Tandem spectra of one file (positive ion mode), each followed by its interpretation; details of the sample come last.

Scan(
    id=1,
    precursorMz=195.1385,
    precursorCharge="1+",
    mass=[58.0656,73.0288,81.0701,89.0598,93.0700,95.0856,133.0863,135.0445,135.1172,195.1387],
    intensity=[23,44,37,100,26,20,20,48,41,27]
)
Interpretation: The ion is C12H19O2+. Confidence 1.00. Elutes at 3.9 min.
Annotated peaks: m/z 195.1387 C12H19O2+ (precursor) | m/z 135.1172 C10H15+ loss of C2H4O2 | m/z 95.0856 C7H11+ | m/z 93.0700 C7H9+ | m/z 81.0701 C6H9+ | m/z 73.0288 C3H5O2+

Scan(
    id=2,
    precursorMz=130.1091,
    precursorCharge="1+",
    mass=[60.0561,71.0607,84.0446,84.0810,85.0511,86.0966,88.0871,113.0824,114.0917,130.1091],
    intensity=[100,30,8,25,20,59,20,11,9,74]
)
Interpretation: Likely formula C4H11N5 ([M+H]+, ion C4H12N5+). Class: Organonitrogen compounds. Confidence 0.97. Elutes at 3.9 min.
Annotated peaks: m/z 130.1091 C4H12N5+ (precursor) | m/z 113.0824 C4H9N4+ loss of NH3 | m/z 88.0871 C3H10N3+ loss of CH2N2 | m/z 71.0607 C3H7N2+ loss of CH5N3

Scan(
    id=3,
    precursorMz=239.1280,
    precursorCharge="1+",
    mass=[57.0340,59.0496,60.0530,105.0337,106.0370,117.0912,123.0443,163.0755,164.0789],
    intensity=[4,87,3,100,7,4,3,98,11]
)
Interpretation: Likely formula C13H18O4 ([M+H]+, ion C13H19O4+). Class: Benzene and substituted derivatives. Confidence 0.99. Elutes at 3.9 min.
Candidates for C13H18O4 [M+H]+, with the chance of each: 1-(1-hydroxypropan-2-yloxy)propan-2-yl benzoate, CC(CO)OCC(C)OC(=O)c1ccccc1: 5% | 3-(3-hydroxypropoxy)propyl benzoate, O=C(OCCCOCCCO)c1ccccc1: 4% | 1-(2-hydroxypropoxy)propan-2-yl benzoate, CC(O)COCC(C)OC(=O)c1ccccc1: 3% | none of these: 88%
Annotated peaks: m/z 163.0755 C10H11O2+ loss of C3H8O2 | m/z 105.0337 C7H5O+ | m/z 59.0496 C3H7O+ | m/z 57.0340 C3H5O+

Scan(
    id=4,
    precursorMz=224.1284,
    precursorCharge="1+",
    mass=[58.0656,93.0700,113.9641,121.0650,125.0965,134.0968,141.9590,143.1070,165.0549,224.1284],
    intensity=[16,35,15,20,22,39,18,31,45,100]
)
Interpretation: The ion is C12H18NO3+. Confidence 0.91. Elutes at 3.9 min.
Annotated peaks: m/z 224.1284 C12H18NO3+ (precursor) | m/z 165.0549 C9H9O3+ loss of C3H9N | m/z 143.1070 C8H15O2+ loss of C4H3NO | m/z 134.0968 C9H12N+ loss of C3H6O3 | m/z 125.0965 C8H13O+ loss of C4H5NO2 | m/z 121.0650 C8H9O+ | m/z 93.0700 C7H9+ | m/z 58.0656 C3H8N+

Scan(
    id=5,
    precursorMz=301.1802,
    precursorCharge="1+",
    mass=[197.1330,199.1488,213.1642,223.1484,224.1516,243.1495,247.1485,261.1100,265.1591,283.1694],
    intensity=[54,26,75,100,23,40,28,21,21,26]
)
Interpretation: The ion is C19H25O3+. Confidence 0.99. Elutes at 4.0 min.
Annotated peaks: m/z 283.1694 C19H23O2+ loss of H2O | m/z 265.1591 C19H21O+ loss of 2 H2O | m/z 247.1485 C19H19+ loss of 3 H2O | m/z 223.1484 C17H19+ loss of C2H6O3 | m/z 213.1642 C16H21+ loss of C3H4O3 | m/z 199.1488 C15H19+ | m/z 197.1330 C15H17+

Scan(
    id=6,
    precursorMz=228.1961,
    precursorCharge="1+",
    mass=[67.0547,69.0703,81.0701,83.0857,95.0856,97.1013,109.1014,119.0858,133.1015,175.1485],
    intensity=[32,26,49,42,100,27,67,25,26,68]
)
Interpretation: The ion is C13H26NO2+. Class: Fatty Acyls. Confidence 1.00. Elutes at 4.1 min.
Annotated peaks: m/z 175.1485 C13H19+ loss of 2 H2O + NH3 | m/z 133.1015 C10H13+ loss of C3H13NO2 | m/z 119.0858 C9H11+ | m/z 109.1014 C8H13+ | m/z 97.1013 C7H13+ | m/z 95.0856 C7H11+ | m/z 83.0857 C6H11+ | m/z 81.0701 C6H9+ | m/z 69.0703 C5H9+ | m/z 67.0547 C5H7+

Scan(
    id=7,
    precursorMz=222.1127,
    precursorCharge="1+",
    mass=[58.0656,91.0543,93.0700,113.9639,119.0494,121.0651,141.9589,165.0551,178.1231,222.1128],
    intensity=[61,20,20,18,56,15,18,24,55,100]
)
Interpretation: The ion is C12H16NO3+. Confidence 1.00. Elutes at 4.1 min.
Annotated peaks: m/z 222.1128 C12H16NO3+ (precursor) | m/z 178.1231 C11H16NO+ loss of CO2 | m/z 165.0551 C9H9O3+ loss of C3H7N | m/z 121.0651 C8H9O+ | m/z 119.0494 C8H7O+ | m/z 93.0700 C7H9+ | m/z 91.0543 C7H7+ | m/z 58.0656 C3H8N+

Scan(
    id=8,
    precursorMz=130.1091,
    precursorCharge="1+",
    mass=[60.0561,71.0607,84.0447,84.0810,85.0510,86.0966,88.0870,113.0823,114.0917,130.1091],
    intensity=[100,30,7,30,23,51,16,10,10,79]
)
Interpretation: Likely formula C4H11N5 ([M+H]+, ion C4H12N5+). Confidence 0.97. Elutes at 4.1 min.
Annotated peaks: m/z 130.1091 C4H12N5+ (precursor) | m/z 113.0823 C4H9N4+ loss of NH3 | m/z 88.0870 C3H10N3+ loss of CH2N2 | m/z 71.0607 C3H7N2+ loss of CH5N3

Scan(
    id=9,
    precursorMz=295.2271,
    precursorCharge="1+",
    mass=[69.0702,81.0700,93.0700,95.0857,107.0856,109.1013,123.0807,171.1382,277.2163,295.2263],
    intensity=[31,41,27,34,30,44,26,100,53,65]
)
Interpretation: The ion is C18H31O3+. Confidence 1.00. Elutes at 4.1 min.
Annotated peaks: m/z 295.2263 C18H31O3+ (precursor) | m/z 277.2163 C18H29O2+ loss of H2O | m/z 171.1382 C10H19O2+ | m/z 123.0807 C8H11O+ | m/z 109.1013 C8H13+ | m/z 107.0856 C8H11+ | m/z 95.0857 C7H11+ | m/z 93.0700 C7H9+ | m/z 81.0700 C6H9+ | m/z 69.0702 C5H9+

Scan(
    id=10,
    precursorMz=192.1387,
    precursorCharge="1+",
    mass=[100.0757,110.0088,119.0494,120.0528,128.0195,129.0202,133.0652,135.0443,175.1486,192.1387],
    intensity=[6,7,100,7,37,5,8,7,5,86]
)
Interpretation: The ion is C12H18NO+. Class: Benzene and substituted derivatives. Confidence 1.00. Elutes at 4.2 min.
Annotated peaks: m/z 192.1387 C12H18NO+ (precursor) | m/z 133.0652 C9H9O+ loss of C3H9N | m/z 119.0494 C8H7O+ loss of C4H11N | m/z 100.0757 C5H10NO+ loss of C7H8

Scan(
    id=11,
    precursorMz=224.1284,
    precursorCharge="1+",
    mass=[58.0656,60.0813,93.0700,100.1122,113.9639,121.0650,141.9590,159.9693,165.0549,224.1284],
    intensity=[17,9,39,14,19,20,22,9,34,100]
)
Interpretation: The ion is C12H18NO3+. Confidence 1.00. Elutes at 4.3 min.
Annotated peaks: m/z 224.1284 C12H18NO3+ (precursor) | m/z 165.0549 C9H9O3+ loss of C3H9N | m/z 121.0650 C8H9O+ | m/z 100.1122 C6H14N+ | m/z 93.0700 C7H9+ | m/z 60.0813 C3H10N+ | m/z 58.0656 C3H8N+

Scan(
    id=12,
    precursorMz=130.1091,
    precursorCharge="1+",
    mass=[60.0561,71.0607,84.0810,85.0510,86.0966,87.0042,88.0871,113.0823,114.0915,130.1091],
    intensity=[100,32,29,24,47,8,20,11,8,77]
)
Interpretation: Likely formula C4H11N5 ([M+H]+, ion C4H12N5+). Class: Organonitrogen compounds. Confidence 0.98. Elutes at 4.3 min.
Annotated peaks: m/z 130.1091 C4H12N5+ (precursor) | m/z 113.0823 C4H9N4+ loss of NH3 | m/z 88.0871 C3H10N3+ loss of CH2N2 | m/z 71.0607 C3H7N2+ loss of CH5N3

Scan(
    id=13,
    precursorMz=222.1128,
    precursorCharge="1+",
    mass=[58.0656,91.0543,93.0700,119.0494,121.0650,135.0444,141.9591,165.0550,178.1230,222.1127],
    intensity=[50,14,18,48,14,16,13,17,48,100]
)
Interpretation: The ion is C12H16NO3+. Confidence 1.00. Elutes at 4.3 min.
Annotated peaks: m/z 222.1127 C12H16NO3+ (precursor) | m/z 178.1230 C11H16NO+ loss of CO2 | m/z 165.0550 C9H9O3+ loss of C3H7N | m/z 135.0444 C8H7O2+ loss of C4H9NO | m/z 121.0650 C8H9O+ | m/z 119.0494 C8H7O+ | m/z 93.0700 C7H9+ | m/z 91.0543 C7H7+ | m/z 58.0656 C3H8N+

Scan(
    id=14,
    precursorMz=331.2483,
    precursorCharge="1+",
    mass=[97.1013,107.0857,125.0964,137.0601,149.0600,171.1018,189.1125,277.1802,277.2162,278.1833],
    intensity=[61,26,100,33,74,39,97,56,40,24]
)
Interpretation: Likely formula C18H34O5 ([M+H]+, ion C18H35O5+). Confidence 0.96. Elutes at 4.4 min.
Annotated peaks: m/z 277.2162 C18H29O2+ loss of 3 H2O | m/z 189.1125 C9H17O4+ | m/z 171.1018 C9H15O3+ | m/z 149.0600 C9H9O2+ | m/z 137.0601 C8H9O2+ | m/z 125.0964 C8H13O+ | m/z 107.0857 C8H11+ | m/z 97.1013 C7H13+

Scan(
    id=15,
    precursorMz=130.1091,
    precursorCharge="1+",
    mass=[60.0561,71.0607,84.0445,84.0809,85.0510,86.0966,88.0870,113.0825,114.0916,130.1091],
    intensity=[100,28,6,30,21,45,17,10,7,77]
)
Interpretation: Likely formula C4H11N5 ([M+H]+, ion C4H12N5+). Class: Organonitrogen compounds. Confidence 0.97. Elutes at 4.5 min.
Annotated peaks: m/z 130.1091 C4H12N5+ (precursor) | m/z 113.0825 C4H9N4+ loss of NH3 | m/z 88.0870 C3H10N3+ loss of CH2N2 | m/z 71.0607 C3H7N2+ loss of CH5N3

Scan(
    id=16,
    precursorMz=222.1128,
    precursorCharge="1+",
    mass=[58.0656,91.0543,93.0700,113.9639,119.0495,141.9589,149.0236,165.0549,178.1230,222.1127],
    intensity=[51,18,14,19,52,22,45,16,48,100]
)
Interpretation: The ion is C12H16NO3+. Confidence 1.00. Elutes at 4.5 min.
Candidates for C12H16NO3 [M]+, with the chance of each: C[N+](C)(C)CC(=O)c1ccc(C(=O)O)cc1 (in silico): 10% | [2-(1,3-benzodioxol-5-yl)-2-oxoethyl]-trimethylazanium, C[N+](C)(C)CC(=O)c1ccc2c(c1)OCO2: 3% | none of these: 87%
Annotated peaks: m/z 222.1127 C12H16NO3+ (precursor) | m/z 178.1230 C11H16NO+ loss of CO2 | m/z 165.0549 C9H9O3+ loss of C3H7N | m/z 149.0236 C8H5O3+ loss of C4H11N | m/z 119.0495 C8H7O+ | m/z 93.0700 C7H9+ | m/z 91.0543 C7H7+ | m/z 58.0656 C3H8N+

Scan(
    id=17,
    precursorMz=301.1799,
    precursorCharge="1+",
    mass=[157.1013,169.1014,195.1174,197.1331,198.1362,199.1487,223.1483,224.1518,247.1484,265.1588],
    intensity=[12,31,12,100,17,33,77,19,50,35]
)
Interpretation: The ion is C19H25O3+. Confidence 1.00. Elutes at 4.5 min.
Annotated peaks: m/z 265.1588 C19H21O+ loss of 2 H2O | m/z 247.1484 C19H19+ loss of 3 H2O | m/z 223.1483 C17H19+ loss of C2H6O3 | m/z 199.1487 C15H19+ | m/z 197.1331 C15H17+ | m/z 195.1174 C15H15+ | m/z 169.1014 C13H13+ | m/z 157.1013 C12H13+

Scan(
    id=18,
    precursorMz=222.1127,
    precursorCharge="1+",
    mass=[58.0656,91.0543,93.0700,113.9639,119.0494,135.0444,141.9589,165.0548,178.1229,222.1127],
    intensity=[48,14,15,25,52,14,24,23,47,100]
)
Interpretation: The ion is C12H16NO3+. Confidence 1.00. Elutes at 4.6 min.
Annotated peaks: m/z 222.1127 C12H16NO3+ (precursor) | m/z 178.1229 C11H16NO+ loss of CO2 | m/z 165.0548 C9H9O3+ loss of C3H7N | m/z 135.0444 C8H7O2+ loss of C4H9NO | m/z 119.0494 C8H7O+ | m/z 93.0700 C7H9+ | m/z 91.0543 C7H7+ | m/z 58.0656 C3H8N+

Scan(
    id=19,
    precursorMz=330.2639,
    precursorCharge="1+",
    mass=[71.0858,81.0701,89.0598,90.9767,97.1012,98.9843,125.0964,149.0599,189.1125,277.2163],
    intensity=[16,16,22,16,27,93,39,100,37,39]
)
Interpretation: Likely formula C18H32O4 ([M+NH4]+, ion C18H36NO4+). Confidence 0.92. Elutes at 4.7 min.
Annotated peaks: m/z 277.2163 C18H29O2+ loss of 2 H2O + NH3 | m/z 189.1125 C9H17O4+ | m/z 149.0599 C9H9O2+ | m/z 125.0964 C8H13O+ | m/z 97.1012 C7H13+ | m/z 81.0701 C6H9+ | m/z 71.0858 C5H11+

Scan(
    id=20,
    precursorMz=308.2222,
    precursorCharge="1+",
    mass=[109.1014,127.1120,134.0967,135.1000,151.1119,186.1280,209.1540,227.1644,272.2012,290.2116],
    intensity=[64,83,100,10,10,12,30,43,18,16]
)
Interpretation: The ion is C18H30NO3+. Confidence 0.99. Elutes at 4.7 min.
Annotated peaks: m/z 290.2116 C18H28NO2+ loss of H2O | m/z 272.2012 C18H26NO+ loss of 2 H2O | m/z 227.1644 C13H23O3+ loss of C5H7N | m/z 209.1540 C13H21O2+ loss of C5H9NO | m/z 151.1119 C10H15O+ | m/z 134.0967 C9H12N+ | m/z 127.1120 C8H15O+ | m/z 109.1014 C8H13+

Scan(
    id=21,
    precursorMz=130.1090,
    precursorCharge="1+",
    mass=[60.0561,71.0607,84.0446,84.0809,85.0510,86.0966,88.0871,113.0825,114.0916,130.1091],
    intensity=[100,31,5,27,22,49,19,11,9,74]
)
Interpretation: Likely formula C4H11N5 ([M+H]+, ion C4H12N5+). Class: Organonitrogen compounds. Confidence 0.97. Elutes at 4.7 min.
Annotated peaks: m/z 130.1091 C4H12N5+ (precursor) | m/z 113.0825 C4H9N4+ loss of NH3 | m/z 88.0871 C3H10N3+ loss of CH2N2 | m/z 71.0607 C3H7N2+ loss of CH5N3

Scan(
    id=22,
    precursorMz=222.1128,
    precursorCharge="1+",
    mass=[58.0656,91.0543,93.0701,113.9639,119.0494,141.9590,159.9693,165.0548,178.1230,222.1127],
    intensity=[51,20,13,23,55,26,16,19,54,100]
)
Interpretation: The ion is C12H16NO3+. Confidence 1.00. Elutes at 4.8 min.
Annotated peaks: m/z 222.1127 C12H16NO3+ (precursor) | m/z 178.1230 C11H16NO+ loss of CO2 | m/z 165.0548 C9H9O3+ loss of C3H7N | m/z 119.0494 C8H7O+ | m/z 93.0701 C7H9+ | m/z 91.0543 C7H7+ | m/z 58.0656 C3H8N+

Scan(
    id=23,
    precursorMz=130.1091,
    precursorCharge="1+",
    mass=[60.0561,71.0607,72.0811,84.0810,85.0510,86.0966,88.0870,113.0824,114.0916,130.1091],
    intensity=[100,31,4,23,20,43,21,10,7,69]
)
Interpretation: Likely formula C4H11N5 ([M+H]+, ion C4H12N5+). Class: Organonitrogen compounds. Confidence 0.98. Elutes at 4.9 min.
Annotated peaks: m/z 130.1091 C4H12N5+ (precursor) | m/z 113.0824 C4H9N4+ loss of NH3 | m/z 88.0870 C3H10N3+ loss of CH2N2 | m/z 71.0607 C3H7N2+ loss of CH5N3

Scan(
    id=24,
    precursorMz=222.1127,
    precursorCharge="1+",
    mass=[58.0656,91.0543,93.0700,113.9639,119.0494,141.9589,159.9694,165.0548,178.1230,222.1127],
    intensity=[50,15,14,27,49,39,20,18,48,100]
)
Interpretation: The ion is C12H16NO3+. Confidence 1.00. Elutes at 5.0 min.
Annotated peaks: m/z 222.1127 C12H16NO3+ (precursor) | m/z 178.1230 C11H16NO+ loss of CO2 | m/z 165.0548 C9H9O3+ loss of C3H7N | m/z 119.0494 C8H7O+ | m/z 93.0700 C7H9+ | m/z 91.0543 C7H7+ | m/z 58.0656 C3H8N+

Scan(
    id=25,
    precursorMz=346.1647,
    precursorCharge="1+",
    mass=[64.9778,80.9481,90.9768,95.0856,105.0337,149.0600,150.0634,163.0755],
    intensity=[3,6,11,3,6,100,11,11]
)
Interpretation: Likely formula C19H20O5 ([M+NH4]+, ion C19H24NO5+). Confidence 0.97. Elutes at 5.1 min.
Candidates for C19H20O5 [M+NH4]+, with the chance of each: 3-(2-benzoyloxyethoxy)propyl benzoate, O=C(OCCCOCCOC(=O)c1ccccc1)c1ccccc1: 29% | 2-(2-benzoyloxypropoxy)ethyl benzoate, CC(COCCOC(=O)c1ccccc1)OC(=O)c1ccccc1: 20% | 2-(1-benzoyloxypropan-2-yloxy)ethyl benzoate, CC(COC(=O)c1ccccc1)OCCOC(=O)c1ccccc1: 6% | none of these: 45%
Annotated peaks: m/z 163.0755 C10H11O2+ | m/z 149.0600 C9H9O2+ | m/z 105.0337 C7H5O+

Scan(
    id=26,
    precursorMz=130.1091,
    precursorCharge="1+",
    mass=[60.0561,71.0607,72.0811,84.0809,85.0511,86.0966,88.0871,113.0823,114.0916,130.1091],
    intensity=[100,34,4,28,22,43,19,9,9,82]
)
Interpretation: Likely formula C4H11N5 ([M+H]+, ion C4H12N5+). Class: Organonitrogen compounds. Confidence 0.98. Elutes at 5.1 min.
Annotated peaks: m/z 130.1091 C4H12N5+ (precursor) | m/z 113.0823 C4H9N4+ loss of NH3 | m/z 88.0871 C3H10N3+ loss of CH2N2 | m/z 71.0607 C3H7N2+ loss of CH5N3

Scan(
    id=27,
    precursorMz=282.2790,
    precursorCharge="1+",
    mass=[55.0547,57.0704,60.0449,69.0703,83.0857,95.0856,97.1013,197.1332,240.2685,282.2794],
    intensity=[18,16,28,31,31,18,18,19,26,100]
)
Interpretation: The ion is C18H36NO+. Confidence 1.00. Elutes at 5.1 min.
Candidates, with the chance of each: N-[(E)-hexadec-2-enyl]acetamide, CCCCCCCCCCCCCC=CCNC(C)=O as [M+H]+: 25% | N-[(2S,3R)-3-hydroxyhexadecan-2-yl]acetamide, CCCCCCCCCCCCCC(O)C(C)NC(C)=O as [M+H-H2O]+: 8% | none of these: 67%
Annotated peaks: m/z 282.2794 C18H36NO+ (precursor) | m/z 240.2685 C16H34N+ loss of C2H2O | m/z 97.1013 C7H13+ | m/z 95.0856 C7H11+ | m/z 83.0857 C6H11+ | m/z 69.0703 C5H9+ | m/z 60.0449 C2H6NO+ | m/z 57.0704 C4H9+ | m/z 55.0547 C4H7+

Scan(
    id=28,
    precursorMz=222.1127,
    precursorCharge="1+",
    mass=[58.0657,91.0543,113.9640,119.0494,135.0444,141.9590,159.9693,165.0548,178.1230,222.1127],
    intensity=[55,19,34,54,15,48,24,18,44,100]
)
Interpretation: The ion is C12H16NO3+. Confidence 1.00. Elutes at 5.2 min.
Annotated peaks: m/z 222.1127 C12H16NO3+ (precursor) | m/z 178.1230 C11H16NO+ loss of CO2 | m/z 165.0548 C9H9O3+ loss of C3H7N | m/z 135.0444 C8H7O2+ loss of C4H9NO | m/z 119.0494 C8H7O+ | m/z 91.0543 C7H7+ | m/z 58.0657 C3H8N+

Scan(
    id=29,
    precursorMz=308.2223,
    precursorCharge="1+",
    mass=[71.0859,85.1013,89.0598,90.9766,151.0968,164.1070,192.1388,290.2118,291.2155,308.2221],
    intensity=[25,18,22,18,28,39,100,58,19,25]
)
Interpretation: The ion is C18H30NO3+. Confidence 0.99. Elutes at 5.3 min.
Annotated peaks: m/z 308.2221 C18H30NO3+ (precursor) | m/z 290.2118 C18H28NO2+ loss of H2O | m/z 192.1388 C12H18NO+ | m/z 164.1070 C10H14NO+ | m/z 85.1013 C6H13+ | m/z 71.0859 C5H11+

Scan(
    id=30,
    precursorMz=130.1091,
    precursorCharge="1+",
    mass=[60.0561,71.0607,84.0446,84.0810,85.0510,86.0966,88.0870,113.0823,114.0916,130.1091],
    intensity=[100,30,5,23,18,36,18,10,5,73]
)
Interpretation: Likely formula C4H11N5 ([M+H]+, ion C4H12N5+). Class: Organonitrogen compounds. Confidence 0.98. Elutes at 5.3 min.
Annotated peaks: m/z 130.1091 C4H12N5+ (precursor) | m/z 113.0823 C4H9N4+ loss of NH3 | m/z 88.0870 C3H10N3+ loss of CH2N2 | m/z 71.0607 C3H7N2+ loss of CH5N3

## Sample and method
Sample origin: Homo sapiens
Instrument: Q Exactive
Study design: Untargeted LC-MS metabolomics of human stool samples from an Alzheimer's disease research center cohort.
Material: stool
Data set: U19 Stanford ADRC Samples
